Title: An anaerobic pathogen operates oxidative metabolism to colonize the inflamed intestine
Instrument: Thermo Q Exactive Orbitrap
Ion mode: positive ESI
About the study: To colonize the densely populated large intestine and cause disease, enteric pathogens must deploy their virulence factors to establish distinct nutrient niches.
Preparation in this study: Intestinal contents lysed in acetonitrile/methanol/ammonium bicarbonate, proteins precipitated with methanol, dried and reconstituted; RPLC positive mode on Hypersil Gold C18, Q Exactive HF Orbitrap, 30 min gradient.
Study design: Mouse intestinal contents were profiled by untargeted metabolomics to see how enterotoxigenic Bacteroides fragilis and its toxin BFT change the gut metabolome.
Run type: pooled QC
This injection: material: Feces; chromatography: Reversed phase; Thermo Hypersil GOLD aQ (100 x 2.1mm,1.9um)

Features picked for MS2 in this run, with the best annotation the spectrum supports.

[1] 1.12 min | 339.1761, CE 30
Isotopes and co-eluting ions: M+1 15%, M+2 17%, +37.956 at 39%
strong (>30%): 118.086 [C5H12NO2+]
medium (5-30%): 100.076 [C5H10NO+] 101.060 [C5H9O2+]
Precursor ion composition C13H27N2O8+; no structure assigned.

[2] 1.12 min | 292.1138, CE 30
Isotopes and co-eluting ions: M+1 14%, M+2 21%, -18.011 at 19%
strong (>30%): 120.066 [C4H10NO3+] 159.077 [C6H11N2O3+] 256.093 [C10H14N3O5+] 274.103 [C10H16N3O6+]
medium (5-30%): 60.045 [C2H6NO+] 70.029 [C3H4NO+] 74.060 [C3H8NO+] 121.028 [C7H5O2+] 145.061 [C5H9N2O3+] 167.034 [C8H7O4+] 173.056 [C6H9N2O4+] 177.087 [C6H13N2O4+] 201.087 [C8H13N2O4+] 203.066 [C7H11N2O5+]
Ion C10H18N3O7+, likely [M+H]+ of C10H17N3O7; structure open.
Possible structures for C10H17N3O7 [M+H]+ (probability): Asp-Gly-Thr, CC(O)C(NC(=O)CNC(=O)C(N)CC(=O)O)C(=O)O, p=11%; something else, p=89%

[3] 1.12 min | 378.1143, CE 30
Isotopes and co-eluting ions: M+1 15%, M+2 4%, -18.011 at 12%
strong (>30%): 70.029 [C3H4NO+] 84.045 [C4H6NO+] 88.040 [C3H6NO2+] 102.055 [C4H8NO2+] 130.050 [C5H8NO3+] 148.061 [C5H10NO4+] 185.056 [C7H9N2O4+] 217.082 [C8H13N2O5+] 231.061 [C8H11N2O6+] 245.077 [C9H13N2O6+] 263.087 [C9H15N2O7+] 378.113 [C13H20N3O10+ precursor]
medium (5-30%): 158.045 [C6H8NO4+] 360.103 [C13H18N3O9+]
Ion C13H20N3O10+, likely [M+H]+ of C13H19N3O10; structure open.
Possible structures for C13H19N3O10 [M+H]+ (probability): Asp-Asp-Glu, NC(CC(=O)O)C(=O)NC(CC(=O)O)C(=O)NC(CCC(=O)O)C(=O)O, p=30%; Asp-Glu-Asp, NC(CC(=O)O)C(=O)NC(CCC(=O)O)C(=O)NC(CC(=O)O)C(=O)O, p=6%; Glu-Asp-Asp, NC(CCC(=O)O)C(=O)NC(CC(=O)O)C(=O)NC(CC(=O)O)C(=O)O, p=3%; something else, p=61%

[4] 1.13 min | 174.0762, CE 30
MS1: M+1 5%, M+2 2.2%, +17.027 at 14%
strong (>30%): 128.071 [C6H10NO2+] 174.076 [C7H12NO4+ precursor]
medium (5-30%): 70.065 [C4H8N+] 82.066 [C5H8N+] 114.055 [C5H8NO2+]
Ion C7H12NO4+, likely [M+H]+ of C7H11NO4; structure open.

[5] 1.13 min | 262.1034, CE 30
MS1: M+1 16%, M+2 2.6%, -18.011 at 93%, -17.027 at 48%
strong (>30%): 70.029 [C3H4NO+] 90.055 [C3H8NO2+] 127.050 [C5H7N2O2+] 145.061 [C5H9N2O3+] 147.077 [C5H11N2O3+] 173.056 [C6H9N2O4+] 198.088 [C8H12N3O3+] 244.093 [C9H14N3O5+] 262.103 [C9H16N3O6+ precursor]
medium (5-30%): 74.024 [C2H4NO2+] 101.071 [C4H9N2O+] 159.076 [C6H11N2O3+] 187.071 [C7H11N2O4+] 226.083 [C9H12N3O4+]
Ion C9H16N3O6+, likely [M+H]+ of C9H15N3O6; structure open.
Possible structures for C9H15N3O6 [M+H]+ (probability): CC(NC(=O)CNC(=O)CC(N)C(=O)O)C(=O)O (in silico), p=7%; Asp-Gly-Ala, CC(NC(=O)CNC(=O)C(N)CC(=O)O)C(=O)O, p=5%; something else, p=88%

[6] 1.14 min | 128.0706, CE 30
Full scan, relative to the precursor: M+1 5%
strong (>30%): 82.066 [C5H8N+] 128.071 [C6H10NO2+ precursor]
medium (5-30%): 55.055 [C4H7+]
weak (<5%): 100.076 [C5H10NO+]
The ion is C6H10NO2+.
Possible structures (probability): O=C(O)C1=NCCCC1 as [M+H]+, p=16%; Isoguvacine, O=C(O)C1=CCNCC1 as [M+H]+, p=7%; O=C(O)C1CCC(O)CN1 as [M+H-H2O]+, p=4%; 4-Methylene-proline, C=C1CNC(C(=O)O)C1 as [M+H]+, p=4%; something else, p=69%

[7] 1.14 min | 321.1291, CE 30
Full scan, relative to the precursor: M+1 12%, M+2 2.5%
strong (>30%): 84.081 [C5H10N+] 130.086 [C6H12NO2+] 147.113 [C6H15N2O2+] 321.129 [C12H21N2O8+ precursor]
medium (5-30%): 157.097 [C7H13N2O2+] 212.092 [C10H14NO4+] 240.087 [C11H14NO5+] 257.114 [C11H17N2O5+] 258.097 [C11H16NO6+] 275.124 [C11H19N2O6+] 303.120 [C12H19N2O7+]
weak (<5%): 129.018 [C5H5O4+] 194.081 [C10H12NO3+] 198.076 [C9H12NO4+]
Ion C12H21N2O8+, likely [M+H]+ of C12H20N2O8; structure open. Likely class: Carboxylic acids and derivatives.
Possible structures for C12H20N2O8 [M+H]+ (probability): NC(CCCCNC(=O)C(O)(CC(=O)O)CC(=O)O)C(=O)O, p=16%; NCCCCC(NC(=O)C(O)(CC(=O)O)CC(=O)O)C(=O)O (in silico), p=3%; NCCCCC(N)C(=O)OC(=O)CC(O)(CC(=O)O)C(=O)O, p=3%; NC(CCCCNC(=O)CC(O)(CC(=O)O)C(=O)O)C(=O)O (in silico), p=3%; something else, p=75%

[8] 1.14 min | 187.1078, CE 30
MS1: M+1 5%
strong (>30%): 70.065 [C4H8N+] 187.108 [C8H15N2O3+ precursor]
medium (5-30%): 113.071 [C5H9N2O+] 141.066 [C6H9N2O2+]
The ion is C8H15N2O3+. Likely class: Carboxylic acids and derivatives.

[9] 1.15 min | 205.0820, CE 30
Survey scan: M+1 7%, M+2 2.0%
strong (>30%): 70.029 [C3H4NO+] 72.081 [C4H10N+] 74.024 [C2H4NO2+] 90.055 [C3H8NO2+] 159.076 [C6H11N2O3+] 205.082 [C7H13N2O5+ precursor]
medium (5-30%): 88.040 [C3H6NO2+] 113.071 [C5H9N2O+] 124.039 [C6H6NO2+] 142.050 [C6H8NO3+] 170.045 [C7H8NO4+] 187.072 [C7H11N2O4+]
weak (<5%): 141.066 [C6H9N2O2+]
The ion is C7H13N2O5+.

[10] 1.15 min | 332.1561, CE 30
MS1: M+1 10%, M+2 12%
strong (>30%): 175.119 [C6H15N4O2+] 332.157 [C12H22N5O6+ precursor]
medium (5-30%): 70.065 [C4H8N+] 112.087 [C5H10N3+] 116.070 [C5H10NO2+] 136.062 [C5H6N5+] 158.092 [C6H12N3O2+]
weak (<5%): 60.056 70.029 [C3H4NO+] 115.087 [C5H11N2O+] 158.045 [C6H8NO4+] 201.098 [C7H13N4O3+] 272.136 [C10H18N5O4+] 273.120 [C10H17N4O5+]
Ion C12H22N5O6+, likely [M+H]+ of C12H21N5O6; structure open.

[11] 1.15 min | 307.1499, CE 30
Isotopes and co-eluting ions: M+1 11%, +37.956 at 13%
strong (>30%): 84.081 [C5H10N+] 130.086 [C6H12NO2+] 289.140 [C12H21N2O6+] 307.150 [C12H23N2O7+ precursor]
medium (5-30%): 172.097 [C8H14NO3+] 227.139 [C11H19N2O3+] 235.129 [C9H19N2O5+] 243.134 [C11H19N2O4+] 244.118 [C11H18NO5+] 261.145 [C11H21N2O5+]
weak (<5%): 110.071 132.065 [C5H10NO3+] 156.102 [C8H14NO2+] 225.134 [C9H21O6+]
Ion C12H23N2O7+, likely [M+H]+ of C12H22N2O7; structure open.

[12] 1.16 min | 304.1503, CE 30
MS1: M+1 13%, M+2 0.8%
strong (>30%): 84.081 [C5H10N+] 147.113 [C6H15N2O2+] 304.150 [C12H22N3O6+ precursor]
medium (5-30%): 130.086 [C6H12NO2+] 199.108 [C9H15N2O3+] 216.134 [C9H18N3O3+] 240.134 [C11H18N3O3+] 262.140 [C10H20N3O5+] 286.140 [C12H20N3O5+]
weak (<5%): 88.040 [C3H6NO2+] 129.102 [C6H13N2O+] 158.045 [C6H8NO4+] 189.123 [C8H17N2O3+] 198.124 [C9H16N3O2+]
Ion C12H22N3O6+, likely [M+H]+ of C12H21N3O6; structure open.

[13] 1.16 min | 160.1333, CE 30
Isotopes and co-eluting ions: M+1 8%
strong (>30%): 160.133 [C8H18NO2+ precursor]
medium (5-30%): 55.055 [C4H7+] 60.081 [C3H10N+] 101.060 [C5H9O2+]
weak (<5%): 59.049 [C3H7O+] 83.050 [C5H7O+]
The ion is C8H18NO2+.

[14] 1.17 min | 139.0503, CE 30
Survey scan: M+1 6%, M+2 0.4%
strong (>30%): 121.040 [C6H5N2O+] 139.050 [C6H7N2O2+ precursor]
medium (5-30%): 95.061 [C5H7N2+]
weak (<5%): 93.045 [C5H5N2+]
[M+H]+ of Urocanic acid (C6H6N2O2); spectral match. O=C(O)C=Cc1cnc[nH]1 A positional isomer or stereoisomer could give the same spectrum.

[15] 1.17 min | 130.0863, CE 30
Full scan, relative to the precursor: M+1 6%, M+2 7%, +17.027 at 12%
strong (>30%): 70.065 [C4H8N+] 84.081 [C5H10N+] 130.086 [C6H12NO2+ precursor]
medium (5-30%): 112.087
weak (<5%): 84.045 [C4H6NO+] 86.097 [C5H12N+]
The ion is C6H12NO2+.

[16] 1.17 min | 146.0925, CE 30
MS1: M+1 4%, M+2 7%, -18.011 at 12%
strong (>30%): 87.044 [C4H7O2+ from *CCCC(=O)O] 146.092 [C5H12N3O2+ precursor]
medium (5-30%): 60.056 60.081 [C3H10N+] 86.060 [C4H8NO+] 86.097 104.071 [C4H10NO2+] 128.082 [C5H10N3O+]
weak (<5%): 101.060 111.055 [C5H7N2O+] 129.066 [C5H9N2O2+]
C5H11N3O2, seen as [M+H]+. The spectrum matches 4-guanidinobutanoic acid, N=C(N)NCCCC(=O)O (MSI level 2). Isomers are not excluded.

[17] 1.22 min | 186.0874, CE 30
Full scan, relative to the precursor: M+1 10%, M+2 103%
strong (>30%): 186.088 [C7H12N3O3+ precursor]
medium (5-30%): 140.082 [C6H10N3O+]
weak (<5%): 72.044 [C3H6NO+] 87.056 [C3H7N2O+] 114.066 [C4H8N3O+] 115.050 [C4H7N2O2+] 126.055 [C6H8NO2+] 126.091 138.055 144.065 [C6H10NO3+] 158.093 [C6H12N3O2+] 168.078 168.102 169.061 [C7H9N2O3+]
The ion is C7H12N3O3+.

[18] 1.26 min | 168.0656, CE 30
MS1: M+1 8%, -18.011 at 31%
strong (>30%): 150.055 [C8H8NO2+]
medium (5-30%): 144.998 168.065 [C8H10NO3+ precursor]
Ion C8H10NO3+, likely [M+H]+ of C8H9NO3; structure open.
Possible structures for C8H9NO3 [M+H]+ (probability): Pyridoxal, Cc1ncc(CO)c(C=O)c1O, p=15%; something else, p=85%

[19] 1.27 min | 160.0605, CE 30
strong (>30%): 101.060 [C5H9O2+] 114.055 [C5H8NO2+] 160.061 [C6H10NO4+ precursor]
medium (5-30%): 55.055 [C4H7+] 60.081 [C3H10N+] 86.060 [C4H8NO+]
Ion C6H10NO4+, likely [M+H]+ of C6H9NO4; structure open.

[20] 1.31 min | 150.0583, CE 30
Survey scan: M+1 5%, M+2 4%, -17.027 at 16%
strong (>30%): 56.050 [C3H6N+] 104.053 [C4H10NS+] 133.032 [C5H9O2S+]
medium (5-30%): 61.011 [C2H5S+] 74.060 [C3H8NO+] 87.027 [C4H7S+] 102.055 [C4H8NO2+] 150.057 [C5H12NO2S+ precursor]
[M+H]+ of Methionine (C5H11NO2S); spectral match. S(C)CCC(N)C(=O)O

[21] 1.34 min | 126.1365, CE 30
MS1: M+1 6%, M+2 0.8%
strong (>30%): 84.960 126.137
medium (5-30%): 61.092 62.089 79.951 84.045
No annotation.

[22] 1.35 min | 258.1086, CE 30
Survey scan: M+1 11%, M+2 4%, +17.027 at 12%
strong (>30%): 240.098 [C10H14N3O4+] 258.109 [C10H16N3O5+ precursor]
medium (5-30%): 114.066 [C4H8N3O+] 126.066 [C5H8N3O+]
weak (<5%): 70.065 [C4H8N+] 84.045 [C4H6NO+] 84.081 [C5H10N+] 152.107 [C9H14NO+] 182.093 [C8H12N3O2+] 198.088 [C8H12N3O3+] 210.088 [C9H12N3O3+] 212.104 240.122
The ion is C10H16N3O5+.

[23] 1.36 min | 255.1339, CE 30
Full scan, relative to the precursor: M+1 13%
strong (>30%): 84.081 [C5H10N+] 126.055 [C6H8NO2+] 255.134 [C12H19N2O4+ precursor]
medium (5-30%): 130.086 [C6H12NO2+] 210.112 [C11H16NO3+]
The ion is C12H19N2O4+.

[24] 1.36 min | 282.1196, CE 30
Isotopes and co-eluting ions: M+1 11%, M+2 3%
strong (>30%): 150.077 [C6H8N5+]
medium (5-30%): 282.119 [C11H16N5O4+ precursor]
The ion is C11H16N5O4+.

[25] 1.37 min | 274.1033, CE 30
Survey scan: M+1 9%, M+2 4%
strong (>30%): 70.065 [C4H8N+] 228.098 [C9H14N3O4+] 274.102 [C10H16N3O6+ precursor]
medium (5-30%): 84.081 [C5H10N+] 114.066 [C4H8N3O+] 175.119 210.088 [C9H12N3O3+]
weak (<5%): 257.161
Ion C10H16N3O6+, likely [M+H]+ of C10H15N3O6; structure open.

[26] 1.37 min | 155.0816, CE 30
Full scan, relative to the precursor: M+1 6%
strong (>30%): 95.061 [C5H7N2+] 137.071 [C7H9N2O+] 155.082 [C7H11N2O2+ precursor]
Ion C7H11N2O2+, likely [M+H]+ of C7H10N2O2; structure open.

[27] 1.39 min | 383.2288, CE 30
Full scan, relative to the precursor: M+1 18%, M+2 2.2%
strong (>30%): 383.229 [C18H31N4O5+ precursor]
medium (5-30%): 84.081 [C5H10N+] 191.118 [C11H15N2O+] 254.150 [C12H20N3O3+] 320.197 [C17H26N3O3+] 338.207 [C17H28N3O4+]
weak (<5%): 86.097 [C5H12N+] 130.086 [C6H12NO2+] 209.129 [C11H17N2O2+] 210.160 [C11H20N3O+] 275.175 [C16H23N2O2+] 293.186 [C16H25N2O3+] 294.218 [C16H28N3O2+] 366.202 [C18H28N3O5+]
Ion C18H31N4O5+, likely [M+H]+ of C18H30N4O5; structure open.

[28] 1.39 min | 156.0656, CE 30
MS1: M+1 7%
strong (>30%): 138.055 [C7H8NO2+] 156.066 [C7H10NO3+ precursor]
weak (<5%): 110.071
The ion is C7H10NO3+.

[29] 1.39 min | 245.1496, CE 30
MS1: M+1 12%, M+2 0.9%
strong (>30%): 245.150 [C11H21N2O4+ precursor]
medium (5-30%): 70.065 [C4H8N+]
weak (<5%): 58.065 [C3H8N+] 60.081 [C3H10N+] 84.045 [C4H6NO+] 84.081 [C5H10N+] 100.076 [C5H10NO+] 113.034 [C4H5N2O2+] 114.055 [C5H8NO2+] 116.071 [C5H10NO2+] 129.102 [C6H13N2O+] 140.071 [C7H10NO2+] 158.081 [C7H12NO3+] 227.103
The ion is C11H21N2O4+.

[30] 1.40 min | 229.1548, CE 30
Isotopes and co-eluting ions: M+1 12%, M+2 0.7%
strong (>30%): 229.155 [C11H21N2O3+ precursor]
medium (5-30%): 142.086 [C7H12NO2+]
weak (<5%): 58.065 [C3H8N+] 60.081 [C3H10N+] 70.065 [C4H8N+] 84.081 [C5H10N+] 114.055 [C5H8NO2+] 124.076 [C7H10NO+] 170.081 [C8H12NO3+]
The ion is C11H21N2O3+.

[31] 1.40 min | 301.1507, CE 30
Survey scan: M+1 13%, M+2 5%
strong (>30%): 301.151 [C12H21N4O5+ precursor]
medium (5-30%): 70.065 [C4H8N+] 116.071 [C5H10NO2+] 144.077 [C5H10N3O2+] 158.081 [C7H12NO3+] 196.108 [C9H14N3O2+] 259.140 [C10H19N4O4+]
weak (<5%): 72.081 [C4H10N+] 74.060 [C3H8NO+] 84.081 [C5H10N+] 86.097 [C5H12N+] 110.071 [C5H8N3+] 242.113 [C10H16N3O4+] 283.140 [C12H19N4O4+]
Ion C12H21N4O5+, likely [M+H]+ of C12H20N4O5; structure open.
Possible structures for C12H20N4O5 [M+H]+ (probability): CC(=O)NC(CCCN=C1NC(=O)C(C)(CO)N1)C(=O)O (in silico), p=15%; something else, p=85%

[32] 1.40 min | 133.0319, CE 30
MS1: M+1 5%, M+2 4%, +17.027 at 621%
strong (>30%): 61.011 [C2H5S+] 87.027 [C4H7S+] 133.032 [C5H9O2S+ precursor]
medium (5-30%): 57.034 [C3H5O+] 58.995 [C2H3S+] 85.011 [C4H5S+] 85.029 [C4H5O2+] 105.000 [C3H5O2S+] 105.037 [C4H9OS+]
weak (<5%): 75.027 [C3H7S+]
The ion is C5H9O2S+.

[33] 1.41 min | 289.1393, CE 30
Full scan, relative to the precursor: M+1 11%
strong (>30%): 289.139 [C12H21N2O6+ precursor]
medium (5-30%): 173.129 [C8H17N2O2+] 175.087 [C10H11N2O+] 217.097 [C12H13N2O2+] 235.108 [C12H15N2O3+] 253.118 [C12H17N2O4+] 271.129 [C12H19N2O5+]
weak (<5%): 70.065 [C4H8N+] 72.081 [C4H10N+] 74.060 [C3H8NO+] 84.081 [C5H10N+] 175.119 189.102 [C11H13N2O+] 193.097 [C10H13N2O2+]
Ion C12H21N2O6+, likely [M+H]+ of C12H20N2O6; structure open. Likely class: Diazines.
Possible structures for C12H20N2O6 [M+H]+ (probability): 4-[6-(2,3,4-trihydroxybutyl)pyrazin-2-yl]butane-1,2,3-triol, OCC(O)C(O)Cc1cncc(CC(O)C(O)CO)n1, p=9%; 4-[5-(2,3,4-trihydroxybutyl)pyrazin-2-yl]butane-1,2,3-triol, OCC(O)C(O)Cc1cnc(CC(O)C(O)CO)cn1 (in silico), p=8%; 1-[5-(3,4-dihydroxybutyl)pyrazin-2-yl]butane-1,2,3,4-tetrol, OCC(O)CCc1cnc(C(O)C(O)C(O)CO)cn1, p=4%; something else, p=79%
